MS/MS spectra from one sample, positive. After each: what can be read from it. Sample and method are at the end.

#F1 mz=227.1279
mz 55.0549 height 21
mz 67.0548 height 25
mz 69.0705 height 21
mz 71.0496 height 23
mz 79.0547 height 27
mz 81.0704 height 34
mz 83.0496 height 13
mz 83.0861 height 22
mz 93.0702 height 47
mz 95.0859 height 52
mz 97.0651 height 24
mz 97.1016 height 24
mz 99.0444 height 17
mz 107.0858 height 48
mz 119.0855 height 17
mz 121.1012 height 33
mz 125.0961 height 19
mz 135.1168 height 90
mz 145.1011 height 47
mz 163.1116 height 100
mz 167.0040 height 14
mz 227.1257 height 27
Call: Unknown. Retention time: 179 s.

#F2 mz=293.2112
mz 55.0549 height 31 assignment C4H7+
mz 67.0547 height 53 assignment C5H7+
mz 69.0704 height 31 assignment C5H9+
mz 79.0547 height 34 assignment C6H7+
mz 81.0703 height 100 assignment C6H9+
mz 91.0545 height 38 assignment C7H7+
mz 93.0702 height 51 assignment C7H9+
mz 95.0858 height 71 assignment C7H11+
mz 105.0701 height 54 assignment C8H9+
mz 107.0857 height 57 assignment C8H11+
mz 109.0649 height 41 assignment C7H9O+
mz 109.1013 height 53 assignment C8H13+
mz 114.0913 height 27
mz 119.0855 height 84 assignment C9H11+
mz 121.1009 height 32
mz 123.0805 height 29 assignment C8H11O+
mz 131.0854 height 34
mz 133.1012 height 54
mz 145.1007 height 36
mz 147.1167 height 27
mz 149.0958 height 26 assignment C10H13O+
mz 275.1999 height 51 assignment C18H27O2+ loss of H2O
Call: C18H30O4, seen as [M+H-H2O]+: FA 18:3;O2. Belongs to fatty acid. Retention time: 179 s.

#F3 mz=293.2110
mz 55.0549 height 32 assignment C4H7+
mz 67.0548 height 67 assignment C5H7+
mz 69.0705 height 41 assignment C5H9+
mz 79.0546 height 43 assignment C6H7+
mz 81.0704 height 100 assignment C6H9+
mz 83.0860 height 38 assignment C6H11+
mz 93.0702 height 53 assignment C7H9+
mz 95.0858 height 63 assignment C7H11+
mz 97.0650 height 30 assignment C6H9O+
mz 97.1016 height 41 assignment C7H13+
mz 105.0702 height 48 assignment C8H9+
mz 107.0858 height 86 assignment C8H11+
mz 109.0649 height 30 assignment C7H9O+
mz 109.1014 height 34 assignment C8H13+
mz 119.0857 height 47 assignment C9H11+
mz 121.1012 height 46
mz 125.0961 height 43 assignment C8H13O+
mz 133.1012 height 53
mz 145.1010 height 35
mz 147.1166 height 46
mz 149.0959 height 41 assignment C10H13O+
mz 275.2002 height 77 assignment C18H27O2+ loss of H2O
Call: C18H32O5, seen as [M+H-2H2O]+: FA 18:2;O3. Class: fatty acid. Retention time: 200 s.

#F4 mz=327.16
mz 81.0703 height 4
mz 103.0543 height 9 assignment C8H7+
mz 105.0699 height 6 assignment C8H9+
mz 107.0491 height 4 assignment C7H7O+ hydroxybenzyl
mz 109.0650 height 5 assignment C7H9O+
mz 114.0915 height 3
mz 121.0647 height 7 assignment C8H9O+
mz 131.0490 height 30 assignment C9H7O+
mz 133.0646 height 52 assignment C9H9O+
mz 135.0801 height 18 assignment C9H11O+
mz 137.0595 height 100 assignment C8H9O2+
mz 138.0630 height 4
mz 145.0646 height 9 assignment C10H9O+
mz 147.0801 height 4 assignment C10H11O+
mz 151.0751 height 15 assignment C9H11O2+
mz 157.0647 height 3 assignment C11H9O+
mz 163.0750 height 86 assignment C10H11O2+
mz 164.0784 height 5
mz 175.0751 height 4 assignment C11H11O2+
mz 189.0910 height 3 assignment C12H13O2+
mz 235.1115 height 4 assignment C17H15O+ loss of C3H8O3
mz 263.1064 height 5 assignment C18H15O2+ loss of C2H8O2
Call: Putatively Secoisolariciresinol (C20H26O6, [M+H-2H2O]+): COc1cc(CC(CO)C(CO)Cc2ccc(O)c(OC)c2)ccc1O. (Lignans, neolignans and related compounds / Dibenzylbutane lignans). Retention time: 193 s.

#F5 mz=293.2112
mz 57.0342 height 32
mz 67.0547 height 66 assignment C5H7+
mz 69.0704 height 47 assignment C5H9+
mz 79.0547 height 45 assignment C6H7+
mz 81.0703 height 100 assignment C6H9+
mz 91.0546 height 37 assignment C7H7+
mz 93.0701 height 66 assignment C7H9+
mz 95.0495 height 51 assignment C6H7O+
mz 95.0858 height 77 assignment C7H11+
mz 105.0701 height 54 assignment C8H9+
mz 107.0857 height 67 assignment C8H11+
mz 109.0649 height 41 assignment C7H9O+
mz 109.1013 height 43 assignment C8H13+
mz 119.0856 height 64 assignment C9H11+
mz 121.1011 height 52
mz 131.0853 height 39
mz 133.1011 height 50
mz 145.1010 height 39
mz 147.1166 height 42
mz 149.0958 height 33 assignment C10H13O+
mz 159.1164 height 33
mz 275.2001 height 78 assignment C18H27O2+ loss of H2O
Call: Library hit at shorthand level: FA 18:2;O3 | C18H32O5 | [M+H-2H2O]+. Belongs to fatty acid. Retention time: 207 s.

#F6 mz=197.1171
mz 91.0547 height 3 assignment C7H7+
mz 93.0703 height 11 assignment C7H9+
mz 95.0497 height 3 assignment C6H7O+
mz 105.0701 height 3 assignment C8H9+ loss of C3H8O3
mz 107.0858 height 38 assignment C8H11+ loss of C3H6O3
mz 108.0894 height 2
mz 109.0652 height 3 assignment C7H9O+ loss of C4H8O2
mz 109.1015 height 3 assignment C8H13+ loss of C3H4O3
mz 114.0915 height 5
mz 119.0856 height 4 assignment C9H11+ loss of C2H6O3
mz 121.0650 height 5 assignment C8H9O+ loss of C3H8O2
mz 133.1012 height 39
mz 134.1047 height 3
mz 135.1168 height 53
mz 136.1201 height 3
mz 137.0961 height 4 assignment C9H13O+ loss of C2H4O2
mz 151.1119 height 6 assignment C10H15O+ loss of CH2O2
mz 161.0960 height 30 assignment C11H13O+ loss of 2 H2O
mz 162.0992 height 2
mz 179.1066 height 100 assignment C11H15O2+ loss of H2O
mz 180.1100 height 7
mz 197.1172 height 42 assignment precursor
Call: [M+H]+, C11H16O3, CC1(C)CC(O)CC2(C)OC(=O)C=C12, Loliolide [level 2]. Class: Organoheterocyclic compounds > Benzofurans. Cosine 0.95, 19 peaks. Retention time: 140 s.

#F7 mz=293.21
mz 55.0549 height 31 assignment C4H7+
mz 64.0074 height 21
mz 67.0547 height 43 assignment C5H7+
mz 69.0703 height 29 assignment C5H9+
mz 79.0546 height 33 assignment C6H7+
mz 81.0703 height 100 assignment C6H9+
mz 91.0544 height 37 assignment C7H7+
mz 93.0702 height 44 assignment C7H9+
mz 95.0858 height 61 assignment C7H11+
mz 105.0702 height 28 assignment C8H9+
mz 107.0857 height 54 assignment C8H11+
mz 109.0648 height 43 assignment C7H9O+
mz 109.1013 height 43 assignment C8H13+
mz 119.0855 height 45 assignment C9H11+
mz 121.1011 height 34
mz 123.0801 height 22 assignment C8H11O+
mz 131.0854 height 22
mz 133.1008 height 39
mz 145.1006 height 26
mz 147.1166 height 31
mz 149.0958 height 30 assignment C10H13O+
mz 275.2006 height 36 assignment C18H27O2+ loss of H2O
Call: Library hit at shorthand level: FA 18:3;O2 | C18H30O4 | [M+H-H2O]+. Only the carbons, unsaturation and extra oxygens of the chain are known. Belongs to fatty acid. Retention time: 193 s.

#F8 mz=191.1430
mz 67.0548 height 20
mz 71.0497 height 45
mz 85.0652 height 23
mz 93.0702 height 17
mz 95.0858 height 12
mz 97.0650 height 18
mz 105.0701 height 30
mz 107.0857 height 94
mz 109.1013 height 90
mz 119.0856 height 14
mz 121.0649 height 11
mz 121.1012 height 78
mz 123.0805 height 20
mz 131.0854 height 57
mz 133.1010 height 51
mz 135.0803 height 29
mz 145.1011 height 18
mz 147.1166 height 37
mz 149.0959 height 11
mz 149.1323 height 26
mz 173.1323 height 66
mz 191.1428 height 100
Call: Not annotated. Retention time: 194 s.

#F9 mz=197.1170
mz 91.0547 height 2 assignment C7H7+
mz 93.0702 height 11 assignment C7H9+
mz 95.0495 height 2 assignment C6H7O+
mz 105.0700 height 5 assignment C8H9+ loss of C3H8O3
mz 107.0857 height 39 assignment C8H11+ loss of C3H6O3
mz 109.0650 height 2 assignment C7H9O+ loss of C4H8O2
mz 109.1013 height 4 assignment C8H13+ loss of C3H4O3
mz 119.0858 height 3 assignment C9H11+ loss of C2H6O3
mz 121.0648 height 5 assignment C8H9O+ loss of C3H8O2
mz 133.1011 height 39
mz 134.1044 height 3
mz 135.1167 height 52
mz 136.1201 height 3
mz 137.0591 height 3 assignment C8H9O2+ loss of C3H8O
mz 137.0956 height 3 assignment C9H13O+ loss of C2H4O2
mz 151.1114 height 5 assignment C10H15O+ loss of CH2O2
mz 161.0958 height 34 assignment C11H13O+ loss of 2 H2O
mz 162.0993 height 3
mz 179.1064 height 100 assignment C11H15O2+ loss of H2O
mz 180.1100 height 7
mz 197.1170 height 43 assignment precursor
Call: Level 2: Loliolide | C11H16O3 | [M+H]+ | CC1(C)CC(O)CC2(C)OC(=O)C=C12. (Organoheterocyclic compounds > Benzofurans). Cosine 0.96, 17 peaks. Retention time: 137 s.

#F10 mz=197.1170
mz 91.0546 height 3 assignment C7H7+
mz 93.0704 height 12 assignment C7H9+
mz 95.0496 height 3 assignment C6H7O+
mz 105.0703 height 4 assignment C8H9+ loss of C3H8O3
mz 107.0859 height 42 assignment C8H11+ loss of C3H6O3
mz 108.0891 height 2
mz 109.0649 height 2 assignment C7H9O+ loss of C4H8O2
mz 109.1016 height 3 assignment C8H13+ loss of C3H4O3
mz 119.0859 height 4 assignment C9H11+ loss of C2H6O3
mz 121.0649 height 4 assignment C8H9O+ loss of C3H8O2
mz 133.1013 height 39
mz 134.1045 height 2
mz 135.1170 height 54
mz 136.1201 height 4
mz 137.0960 height 4 assignment C9H13O+ loss of C2H4O2
mz 151.1117 height 5 assignment C10H15O+ loss of CH2O2
mz 161.0962 height 31 assignment C11H13O+ loss of 2 H2O
mz 162.0995 height 3
mz 179.1068 height 100 assignment C11H15O2+ loss of H2O
mz 180.1102 height 8
mz 197.1174 height 43 assignment precursor
Call: Level 2: Loliolide | C11H16O3 | [M+H]+ | CC1(C)CC(O)CC2(C)OC(=O)C=C12. Compound class: Organoheterocyclic compounds / Benzofurans. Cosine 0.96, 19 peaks. Retention time: 134 s.

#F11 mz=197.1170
mz 91.0543 height 3 assignment C7H7+
mz 93.0702 height 12 assignment C7H9+
mz 95.0493 height 3 assignment C6H7O+
mz 105.0700 height 4 assignment C8H9+ loss of C3H8O3
mz 107.0857 height 45 assignment C8H11+ loss of C3H6O3
mz 108.0891 height 3
mz 109.0648 height 2 assignment C7H9O+ loss of C4H8O2
mz 109.1013 height 3 assignment C8H13+ loss of C3H4O3
mz 119.0853 height 4 assignment C9H11+ loss of C2H6O3
mz 121.0650 height 4 assignment C8H9O+ loss of C3H8O2
mz 133.1011 height 41
mz 134.1050 height 3
mz 135.1167 height 52
mz 136.1204 height 4
mz 137.0596 height 3 assignment C8H9O2+ loss of C3H8O
mz 137.0961 height 5 assignment C9H13O+ loss of C2H4O2
mz 151.1116 height 7 assignment C10H15O+ loss of CH2O2
mz 161.0959 height 32 assignment C11H13O+ loss of 2 H2O
mz 162.0992 height 2
mz 179.1065 height 100 assignment C11H15O2+ loss of H2O
mz 180.1100 height 7
mz 197.1171 height 36 assignment precursor
Call: C11H16O3, seen as [M+H]+. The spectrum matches Loliolide, CC1(C)CC(O)CC2(C)OC(=O)C=C12 (MSI level 2). (Benzofurans). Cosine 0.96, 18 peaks. Retention time: 125 s.

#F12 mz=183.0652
mz 53.0393 height 3 assignment C4H5+
mz 67.0548 height 3 assignment C5H7+
mz 77.0390 height 3 assignment C6H5+ phenyl
mz 95.0495 height 78 assignment C6H7O+ loss of C3H4O3
mz 96.0527 height 3
mz 105.0449 height 5
mz 123.0441 height 100 assignment C7H7O2+ loss of C2H4O2
mz 124.0475 height 5
mz 140.0467 height 29 assignment C7H8O3+•
mz 155.0701 height 20 assignment C8H11O3+ loss of CO
mz 183.0649 height 3 assignment precursor
Call: C9H10O4, seen as [M+H]+. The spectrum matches Syringaldehyde, COc1cc(C=O)cc(OC)c1O (MSI level 2). Compound class: Benzenoids > Phenols. Retention time: 119 s.

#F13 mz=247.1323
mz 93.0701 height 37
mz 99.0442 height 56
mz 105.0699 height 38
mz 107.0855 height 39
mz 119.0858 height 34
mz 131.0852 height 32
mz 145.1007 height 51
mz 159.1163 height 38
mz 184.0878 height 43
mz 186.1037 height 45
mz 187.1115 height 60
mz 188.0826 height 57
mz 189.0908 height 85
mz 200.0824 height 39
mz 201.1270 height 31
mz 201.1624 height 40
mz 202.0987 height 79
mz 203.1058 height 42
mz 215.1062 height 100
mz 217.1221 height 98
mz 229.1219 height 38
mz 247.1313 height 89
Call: No annotation. Retention time: 185 s.

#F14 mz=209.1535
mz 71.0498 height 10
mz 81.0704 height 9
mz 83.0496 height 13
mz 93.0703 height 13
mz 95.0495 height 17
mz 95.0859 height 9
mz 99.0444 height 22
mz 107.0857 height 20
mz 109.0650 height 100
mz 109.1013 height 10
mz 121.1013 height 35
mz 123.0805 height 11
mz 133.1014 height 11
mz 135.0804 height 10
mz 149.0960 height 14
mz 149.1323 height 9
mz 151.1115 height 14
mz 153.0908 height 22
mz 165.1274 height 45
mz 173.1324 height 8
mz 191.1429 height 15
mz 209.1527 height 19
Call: Not annotated. Retention time: 131 s.

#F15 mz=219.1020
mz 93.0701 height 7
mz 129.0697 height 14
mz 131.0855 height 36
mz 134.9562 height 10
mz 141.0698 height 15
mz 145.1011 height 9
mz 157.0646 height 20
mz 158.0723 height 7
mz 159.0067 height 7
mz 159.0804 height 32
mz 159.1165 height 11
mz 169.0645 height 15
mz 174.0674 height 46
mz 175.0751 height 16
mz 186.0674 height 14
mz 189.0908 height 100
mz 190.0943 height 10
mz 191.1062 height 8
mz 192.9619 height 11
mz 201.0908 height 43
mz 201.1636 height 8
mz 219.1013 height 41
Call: No annotation. Retention time: 163 s.

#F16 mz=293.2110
mz 57.0341 height 34 assignment C3H5O+
mz 67.0547 height 66 assignment C5H7+
mz 69.0704 height 41 assignment C5H9+
mz 71.0496 height 49 assignment C4H7O+
mz 79.0546 height 51 assignment C6H7+
mz 81.0703 height 100 assignment C6H9+
mz 91.0545 height 51 assignment C7H7+
mz 93.0701 height 72 assignment C7H9+
mz 95.0494 height 35 assignment C6H7O+
mz 95.0858 height 68 assignment C7H11+
mz 105.0701 height 54 assignment C8H9+
mz 107.0857 height 63 assignment C8H11+
mz 109.0648 height 32 assignment C7H9O+
mz 109.1012 height 41 assignment C8H13+
mz 119.0856 height 60 assignment C9H11+
mz 121.1011 height 47
mz 123.0804 height 40 assignment C8H11O+
mz 131.0854 height 42
mz 133.1010 height 48
mz 145.1009 height 34
mz 147.1166 height 36
mz 275.2002 height 49 assignment C18H27O2+ loss of H2O
Call: [M+H-H2O]+ of FA 18:3;O2, C18H30O4; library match, given at the level the spectrum supports. (fatty acid). Retention time: 205 s.

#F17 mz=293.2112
mz 67.0549 height 71 assignment C5H7+
mz 69.0705 height 46 assignment C5H9+
mz 79.0548 height 40 assignment C6H7+
mz 81.0704 height 100 assignment C6H9+
mz 83.0860 height 34 assignment C6H11+
mz 91.0547 height 43 assignment C7H7+
mz 93.0703 height 68 assignment C7H9+
mz 95.0495 height 55 assignment C6H7O+
mz 95.0860 height 74 assignment C7H11+
mz 105.0702 height 61 assignment C8H9+
mz 107.0858 height 62 assignment C8H11+
mz 109.0650 height 40 assignment C7H9O+
mz 109.1015 height 47 assignment C8H13+
mz 119.0858 height 54 assignment C9H11+
mz 121.1012 height 38
mz 123.0806 height 31 assignment C8H11O+
mz 131.0856 height 34
mz 133.1012 height 61
mz 145.1013 height 41
mz 147.1168 height 46
mz 149.0963 height 38 assignment C10H13O+
mz 275.2005 height 82 assignment C18H27O2+ loss of H2O
Call: Lipid FA 18:2;O3 (C18H32O5, [M+H-2H2O]+), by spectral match. (fatty acid). Retention time: 203 s.

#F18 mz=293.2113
mz 55.0549 height 34 assignment C4H7+
mz 67.0548 height 61 assignment C5H7+
mz 69.0705 height 36 assignment C5H9+
mz 79.0548 height 48 assignment C6H7+
mz 81.0704 height 100 assignment C6H9+
mz 83.0860 height 36 assignment C6H11+
mz 91.0546 height 35 assignment C7H7+
mz 93.0703 height 51 assignment C7H9+
mz 95.0495 height 27 assignment C6H7O+
mz 95.0859 height 57 assignment C7H11+
mz 97.1015 height 39 assignment C7H13+
mz 105.0702 height 45 assignment C8H9+
mz 107.0858 height 79 assignment C8H11+
mz 109.0651 height 27 assignment C7H9O+
mz 109.1014 height 42 assignment C8H13+
mz 119.0856 height 49 assignment C9H11+
mz 121.1012 height 39
mz 125.0961 height 33 assignment C8H13O+
mz 133.1012 height 55
mz 147.1168 height 33
mz 149.0959 height 33 assignment C10H13O+
mz 275.2004 height 45 assignment C18H27O2+ loss of H2O
Call: [M+H-H2O]+ of FA 18:3;O2, C18H30O4; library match, given at the level the spectrum supports. Belongs to fatty acid. Retention time: 198 s.

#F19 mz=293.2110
mz 55.0549 height 23 assignment C4H7+
mz 67.0548 height 44 assignment C5H7+
mz 69.0704 height 23 assignment C5H9+
mz 79.0547 height 26 assignment C6H7+
mz 81.0704 height 100 assignment C6H9+
mz 83.0860 height 18 assignment C6H11+
mz 91.0546 height 27 assignment C7H7+
mz 93.0703 height 39 assignment C7H9+
mz 95.0859 height 50 assignment C7H11+
mz 105.0701 height 41 assignment C8H9+
mz 107.0858 height 43 assignment C8H11+
mz 109.0649 height 36 assignment C7H9O+
mz 109.1014 height 34 assignment C8H13+
mz 119.0857 height 49 assignment C9H11+
mz 121.1013 height 31
mz 123.0806 height 21 assignment C8H11O+
mz 131.0855 height 22
mz 133.1012 height 34
mz 135.1169 height 18
mz 145.1012 height 21
mz 147.1168 height 28
mz 275.2001 height 32 assignment C18H27O2+ loss of H2O
Call: C18H30O4, seen as [M+H-H2O]+: FA 18:3;O2. Class: fatty acid. Retention time: 190 s.

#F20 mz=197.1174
mz 69.0341 height 9
mz 71.0498 height 8
mz 83.0496 height 17 assignment C5H7O+
mz 93.0703 height 14 assignment C7H9+
mz 95.0496 height 8 assignment C6H7O+
mz 105.0702 height 9 assignment C8H9+ loss of C3H8O3
mz 107.0858 height 100 assignment C8H11+ loss of C3H6O3
mz 109.0651 height 10 assignment C7H9O+ loss of C4H8O2
mz 109.1015 height 16 assignment C8H13+ loss of C3H4O3
mz 113.0599 height 42 assignment C6H9O2+ loss of C5H8O
mz 119.0856 height 12 assignment C9H11+ loss of C2H6O3
mz 121.1013 height 11
mz 133.1012 height 63
mz 135.1169 height 29
mz 137.0961 height 27 assignment C9H13O+ loss of C2H4O2
mz 149.0960 height 10
mz 151.1117 height 28 assignment C10H15O+ loss of CH2O2
mz 161.0960 height 34 assignment C11H13O+ loss of 2 H2O
mz 167.1066 height 22
mz 179.1066 height 95 assignment C11H15O2+ loss of H2O
mz 180.1099 height 8
mz 197.1171 height 64 assignment precursor
Call: Formula C11H16O3, ion [M+H]+. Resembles Loliolide (CC1(C)CC(O)CC2(C)OC(=O)C=C12) but not peak for peak; possibly an isomer. (Organoheterocyclic compounds / Benzofurans). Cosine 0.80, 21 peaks. Retention time: 130 s.

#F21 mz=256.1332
mz 79.0547 height 2 assignment C6H7+
mz 81.0702 height 3
mz 91.0545 height 31 assignment C7H7+
mz 95.0857 height 2
mz 105.0336 height 100 assignment C7H5O+
mz 106.0369 height 5
mz 107.0492 height 10
mz 117.0699 height 39 assignment C9H9+
mz 118.0734 height 2
mz 122.0602 height 3 assignment C7H8NO+
mz 134.0962 height 10 assignment C9H12N+
mz 134.9559 height 2
mz 135.0802 height 5
mz 145.1013 height 2
mz 150.9508 height 2
mz 159.1167 height 2
mz 163.0749 height 7
mz 167.0700 height 17
mz 168.0738 height 4
mz 197.1316 height 3
mz 238.1223 height 4 assignment C16H16NO+ loss of H2O
Call: C16H17NO2, [M+H]+: N-Benzoyl-L-phenylalaninol or an isomer (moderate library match). O=C(NC(CO)Cc1ccccc1)c1ccccc1. (Benzenoids > Benzene and substituted derivatives). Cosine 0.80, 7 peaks. Retention time: 192 s.

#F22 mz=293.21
mz 67.0548 height 62 assignment C5H7+
mz 69.0705 height 43 assignment C5H9+
mz 79.0546 height 43 assignment C6H7+
mz 81.0703 height 100 assignment C6H9+
mz 83.0860 height 32 assignment C6H11+
mz 91.0545 height 41 assignment C7H7+
mz 93.0702 height 65 assignment C7H9+
mz 95.0493 height 51 assignment C6H7O+
mz 95.0858 height 66 assignment C7H11+
mz 105.0701 height 59 assignment C8H9+
mz 107.0857 height 74 assignment C8H11+
mz 109.0649 height 42 assignment C7H9O+
mz 109.1013 height 46 assignment C8H13+
mz 119.0857 height 62 assignment C9H11+
mz 121.1013 height 49
mz 131.0853 height 33
mz 133.1012 height 54
mz 135.1163 height 29
mz 145.1006 height 44
mz 147.1167 height 43
mz 149.0958 height 40 assignment C10H13O+
mz 275.2005 height 67 assignment C18H27O2+ loss of H2O
Call: [M+H-H2O]+ of FA 18:3;O2, C18H30O4; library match, given at the level the spectrum supports. Belongs to fatty acid. Retention time: 186 s.

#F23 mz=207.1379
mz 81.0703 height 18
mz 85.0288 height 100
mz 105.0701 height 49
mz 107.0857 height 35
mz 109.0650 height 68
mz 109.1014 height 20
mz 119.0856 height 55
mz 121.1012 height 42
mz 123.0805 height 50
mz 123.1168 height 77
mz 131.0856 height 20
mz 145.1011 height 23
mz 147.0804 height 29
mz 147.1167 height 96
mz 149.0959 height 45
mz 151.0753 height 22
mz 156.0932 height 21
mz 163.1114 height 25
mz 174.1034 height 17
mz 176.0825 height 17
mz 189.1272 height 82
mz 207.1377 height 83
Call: Unassigned. Retention time: 123 s.

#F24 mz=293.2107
mz 55.0550 height 29 assignment C4H7+
mz 67.0548 height 65 assignment C5H7+
mz 69.0705 height 41 assignment C5H9+
mz 79.0548 height 41 assignment C6H7+
mz 81.0704 height 100 assignment C6H9+
mz 83.0860 height 36 assignment C6H11+
mz 91.0547 height 38 assignment C7H7+
mz 93.0703 height 55 assignment C7H9+
mz 95.0495 height 40 assignment C6H7O+
mz 95.0859 height 64 assignment C7H11+
mz 105.0702 height 49 assignment C8H9+
mz 107.0858 height 72 assignment C8H11+
mz 109.0651 height 43 assignment C7H9O+
mz 109.1016 height 36 assignment C8H13+
mz 119.0857 height 50 assignment C9H11+
mz 121.1013 height 45
mz 131.0855 height 30
mz 133.1012 height 47
mz 145.1011 height 29
mz 147.1168 height 35
mz 149.0962 height 32 assignment C10H13O+
mz 275.2005 height 55 assignment C18H27O2+ loss of H2O
Call: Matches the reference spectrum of FA 18:3;O2: C18H30O4, ion [M+H-H2O]+. Belongs to fatty acid. Retention time: 201 s.

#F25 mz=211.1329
mz 67.0548 height 11 assignment C5H7+
mz 69.0704 height 21 assignment C5H9+
mz 81.0703 height 17 assignment C6H9+
mz 83.0496 height 9 assignment C5H7O+
mz 85.0651 height 10 assignment C5H9O+
mz 91.0546 height 20 assignment C7H7+
mz 93.0702 height 21 assignment C7H9+
mz 95.0494 height 10 assignment C6H7O+
mz 105.0701 height 20 assignment C8H9+
mz 107.0858 height 12 assignment C8H11+
mz 109.0650 height 19 assignment C7H9O+
mz 109.1014 height 9 assignment C8H13+
mz 119.0857 height 11 assignment C9H11+ loss of C3H8O3
mz 123.1169 height 8
mz 133.1011 height 100
mz 137.0596 height 18 assignment C8H9O2+ loss of C4H10O
mz 147.1167 height 30
mz 151.1116 height 66 assignment C10H15O+ loss of C2H4O2
mz 155.0702 height 17 assignment C8H11O3+ loss of C4H8
mz 165.1275 height 9 assignment C11H17O+ loss of CH2O2
mz 175.1116 height 13 assignment C12H15O+ loss of 2 H2O
mz 193.1221 height 18 assignment C12H17O2+ loss of H2O
Call: [M+H]+, C12H18O3, CCC=CCC1C(=O)CCC1CC(=O)O, Jasmonic acid [level 2]. Compound class: Fatty Acyls. Retention time: 196 s.

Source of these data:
Organism: Euphorbiaceae
Mass spectrometer: Q-Exactive Plus
Preparation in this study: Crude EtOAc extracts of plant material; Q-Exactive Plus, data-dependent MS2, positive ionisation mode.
Method: Q-Exactive Plus, ddMS2, positive mode
Setting: New Caledonia
Material: plant crude extract
Extract: ethyl acetate
Dataset: New Caledonian Euphorbiaceae part1
